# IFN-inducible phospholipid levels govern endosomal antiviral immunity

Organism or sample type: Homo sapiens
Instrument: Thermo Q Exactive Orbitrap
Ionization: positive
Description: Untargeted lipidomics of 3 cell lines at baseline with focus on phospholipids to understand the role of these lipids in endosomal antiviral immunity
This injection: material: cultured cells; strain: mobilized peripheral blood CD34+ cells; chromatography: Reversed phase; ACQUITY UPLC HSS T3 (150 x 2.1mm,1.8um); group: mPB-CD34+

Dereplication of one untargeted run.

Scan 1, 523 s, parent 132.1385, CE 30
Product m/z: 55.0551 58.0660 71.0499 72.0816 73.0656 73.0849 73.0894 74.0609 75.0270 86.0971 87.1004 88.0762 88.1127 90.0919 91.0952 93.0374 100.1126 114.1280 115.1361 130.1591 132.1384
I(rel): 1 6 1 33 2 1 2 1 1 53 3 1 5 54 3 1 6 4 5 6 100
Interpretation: Fragments: 100.1126 C6H14N+, 90.0919 C4H12NO+, 88.1127 C5H14N+, 86.0971 C5H12N+, 72.0816 C4H10N+, 58.0660 C3H8N+. Ion formula C7H18NO+; adduct and structure open. Likely class: Organonitrogen compounds.

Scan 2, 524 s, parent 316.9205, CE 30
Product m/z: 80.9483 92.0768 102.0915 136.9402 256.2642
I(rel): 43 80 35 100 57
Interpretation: Not annotated.

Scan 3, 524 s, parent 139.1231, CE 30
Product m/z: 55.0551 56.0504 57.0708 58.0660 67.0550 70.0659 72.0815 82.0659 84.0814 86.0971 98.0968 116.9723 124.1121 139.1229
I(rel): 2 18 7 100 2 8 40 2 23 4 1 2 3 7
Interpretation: Peaks explained: 72.0815 C4H10N+, 58.0660 C3H8N+. Ion formula C8H15N2+; adduct and structure open.

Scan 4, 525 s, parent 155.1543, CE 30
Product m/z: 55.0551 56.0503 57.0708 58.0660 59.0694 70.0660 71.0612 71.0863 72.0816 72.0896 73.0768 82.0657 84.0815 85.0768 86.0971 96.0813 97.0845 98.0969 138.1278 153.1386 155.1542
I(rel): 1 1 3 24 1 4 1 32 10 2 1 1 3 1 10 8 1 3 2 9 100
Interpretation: Fragments: 71.0863 C5H11+, 58.0660 C3H8N+. Ion formula C9H19N2+; adduct and structure open.

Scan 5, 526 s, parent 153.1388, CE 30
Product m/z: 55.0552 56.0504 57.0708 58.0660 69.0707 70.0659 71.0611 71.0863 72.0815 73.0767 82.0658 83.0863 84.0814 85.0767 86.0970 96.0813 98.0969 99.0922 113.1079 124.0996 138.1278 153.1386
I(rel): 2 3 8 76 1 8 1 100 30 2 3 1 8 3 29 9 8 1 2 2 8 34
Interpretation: Fragment formulas: 72.0815 C4H10N+, 71.0863 C5H11+, 58.0660 C3H8N+. Ion formula C9H17N2+; adduct and structure open.

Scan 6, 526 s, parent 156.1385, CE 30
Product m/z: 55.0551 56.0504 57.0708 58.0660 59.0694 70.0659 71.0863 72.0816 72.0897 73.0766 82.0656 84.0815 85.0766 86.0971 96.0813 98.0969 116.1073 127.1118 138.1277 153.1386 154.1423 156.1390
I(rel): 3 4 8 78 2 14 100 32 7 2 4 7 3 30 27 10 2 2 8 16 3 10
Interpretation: Main product ions: 86.0971 C5H12N+, 72.0816 C4H10N+, 71.0863 C5H11+, 58.0660 C3H8N+. Ion C9H18NO+, likely [M+H]+ of C9H17NO; structure open.

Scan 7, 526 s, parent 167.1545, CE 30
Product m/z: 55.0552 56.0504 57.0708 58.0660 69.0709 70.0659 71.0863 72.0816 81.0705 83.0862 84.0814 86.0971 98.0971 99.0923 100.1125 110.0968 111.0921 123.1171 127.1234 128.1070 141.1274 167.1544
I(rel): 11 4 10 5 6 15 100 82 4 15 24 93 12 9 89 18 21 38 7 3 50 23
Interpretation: Ion formula C10H19N2+; adduct and structure open.

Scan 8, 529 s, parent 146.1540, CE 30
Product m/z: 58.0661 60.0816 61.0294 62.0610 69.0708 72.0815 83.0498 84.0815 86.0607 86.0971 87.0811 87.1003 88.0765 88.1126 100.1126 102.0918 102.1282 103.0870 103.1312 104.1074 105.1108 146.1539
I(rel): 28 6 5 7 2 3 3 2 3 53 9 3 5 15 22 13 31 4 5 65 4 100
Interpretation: Fragments: 104.1074 C5H14NO+, 86.0971 C5H12N+. Ion formula C8H20NO+; adduct and structure open. Likely class: Organonitrogen compounds.

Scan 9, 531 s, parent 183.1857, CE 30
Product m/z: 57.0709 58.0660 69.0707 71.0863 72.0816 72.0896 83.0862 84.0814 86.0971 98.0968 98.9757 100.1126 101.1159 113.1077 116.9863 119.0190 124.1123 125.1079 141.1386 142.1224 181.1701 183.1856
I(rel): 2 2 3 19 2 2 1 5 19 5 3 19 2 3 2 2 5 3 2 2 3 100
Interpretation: Assigned ions: 100.1126 C6H14N+, 86.0971 C5H12N+. Ion formula C11H23N2+; adduct and structure open.

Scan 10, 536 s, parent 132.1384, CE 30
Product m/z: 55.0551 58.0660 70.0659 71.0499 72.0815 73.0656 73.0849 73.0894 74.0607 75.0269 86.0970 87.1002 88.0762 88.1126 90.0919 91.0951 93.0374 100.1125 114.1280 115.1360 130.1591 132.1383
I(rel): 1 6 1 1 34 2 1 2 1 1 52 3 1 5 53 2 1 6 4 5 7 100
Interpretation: Peaks explained: 90.0919 C4H12NO+, 86.0970 C5H12N+. Ion formula C7H18NO+; adduct and structure open. Likely class: Organonitrogen compounds.

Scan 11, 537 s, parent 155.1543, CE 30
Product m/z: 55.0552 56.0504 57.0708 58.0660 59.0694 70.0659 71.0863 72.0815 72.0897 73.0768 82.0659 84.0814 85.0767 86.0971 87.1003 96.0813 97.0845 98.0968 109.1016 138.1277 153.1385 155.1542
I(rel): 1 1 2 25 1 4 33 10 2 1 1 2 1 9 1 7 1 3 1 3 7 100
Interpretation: Ion formula C9H19N2+; adduct and structure open.

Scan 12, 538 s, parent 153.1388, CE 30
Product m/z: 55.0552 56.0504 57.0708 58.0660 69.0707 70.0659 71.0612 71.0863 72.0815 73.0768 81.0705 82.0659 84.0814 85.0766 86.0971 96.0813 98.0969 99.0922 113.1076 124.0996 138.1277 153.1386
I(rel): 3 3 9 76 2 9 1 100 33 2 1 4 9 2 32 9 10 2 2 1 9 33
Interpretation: Ion formula C9H17N2+; adduct and structure open.

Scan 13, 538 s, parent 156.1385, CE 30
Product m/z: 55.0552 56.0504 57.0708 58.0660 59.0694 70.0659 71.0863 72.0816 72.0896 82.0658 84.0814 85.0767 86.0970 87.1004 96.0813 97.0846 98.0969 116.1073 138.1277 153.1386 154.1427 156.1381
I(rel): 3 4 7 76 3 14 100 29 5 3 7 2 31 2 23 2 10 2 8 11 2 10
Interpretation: Fragments: 96.0813 C6H10N+, 86.0970 C5H12N+, 72.0816 C4H10N+, 71.0863 C5H11+, 70.0659 C4H8N+, 58.0660 C3H8N+. Ion C9H18NO+, likely [M+H]+ of C9H17NO; structure open.

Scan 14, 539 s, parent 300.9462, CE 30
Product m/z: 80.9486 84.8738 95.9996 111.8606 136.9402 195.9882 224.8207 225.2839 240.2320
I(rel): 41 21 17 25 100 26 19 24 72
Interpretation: Unknown.

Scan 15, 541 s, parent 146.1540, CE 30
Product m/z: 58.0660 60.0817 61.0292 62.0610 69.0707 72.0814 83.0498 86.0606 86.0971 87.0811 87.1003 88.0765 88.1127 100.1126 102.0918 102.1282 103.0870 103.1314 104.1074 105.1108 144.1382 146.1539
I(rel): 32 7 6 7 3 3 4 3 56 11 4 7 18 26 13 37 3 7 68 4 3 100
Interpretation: Assigned ions: 104.1074 C5H14NO+, 102.1282 C6H16N+, 100.1126 C6H14N+, 88.1127 C5H14N+, 86.0971 C5H12N+, 58.0660 C3H8N+. Ion formula C8H20NO+; adduct and structure open. Likely class: Organonitrogen compounds.

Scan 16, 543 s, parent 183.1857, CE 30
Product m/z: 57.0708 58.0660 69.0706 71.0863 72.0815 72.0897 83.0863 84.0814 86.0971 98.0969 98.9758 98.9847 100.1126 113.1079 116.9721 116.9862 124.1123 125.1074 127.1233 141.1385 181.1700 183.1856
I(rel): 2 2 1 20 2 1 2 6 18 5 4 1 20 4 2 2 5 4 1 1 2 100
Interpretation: Fragments: 100.1126 C6H14N+, 86.0971 C5H12N+, 71.0863 C5H11+. Ion formula C11H23N2+; adduct and structure open.

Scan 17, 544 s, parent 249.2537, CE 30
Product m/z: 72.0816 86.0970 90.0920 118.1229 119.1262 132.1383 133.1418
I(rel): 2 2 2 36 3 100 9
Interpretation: Unassigned.

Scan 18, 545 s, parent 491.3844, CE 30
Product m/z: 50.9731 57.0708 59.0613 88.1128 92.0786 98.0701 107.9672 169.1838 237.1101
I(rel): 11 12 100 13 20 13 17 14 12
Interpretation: No confident match or formula.

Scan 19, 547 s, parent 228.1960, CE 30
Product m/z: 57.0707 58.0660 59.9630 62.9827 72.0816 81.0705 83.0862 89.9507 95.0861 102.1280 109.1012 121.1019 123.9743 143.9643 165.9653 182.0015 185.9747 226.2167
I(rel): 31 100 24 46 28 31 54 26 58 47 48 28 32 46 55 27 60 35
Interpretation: Main product ions: 95.0861 C7H11+, 83.0862 C6H11+, 58.0660 C3H8N+. Ion formula C13H26NO2+; adduct and structure open.

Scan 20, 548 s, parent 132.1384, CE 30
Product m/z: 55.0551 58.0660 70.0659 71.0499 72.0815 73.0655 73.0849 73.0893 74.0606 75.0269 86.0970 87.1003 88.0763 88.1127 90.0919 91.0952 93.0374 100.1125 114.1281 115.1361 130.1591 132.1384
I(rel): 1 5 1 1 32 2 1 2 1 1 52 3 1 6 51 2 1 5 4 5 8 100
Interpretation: Fragment formulas: 100.1125 C6H14N+, 90.0919 C4H12NO+, 88.1127 C5H14N+, 86.0970 C5H12N+, 72.0815 C4H10N+, 58.0660 C3H8N+. Ion formula C7H18NO+; adduct and structure open. Likely class: Organonitrogen compounds.
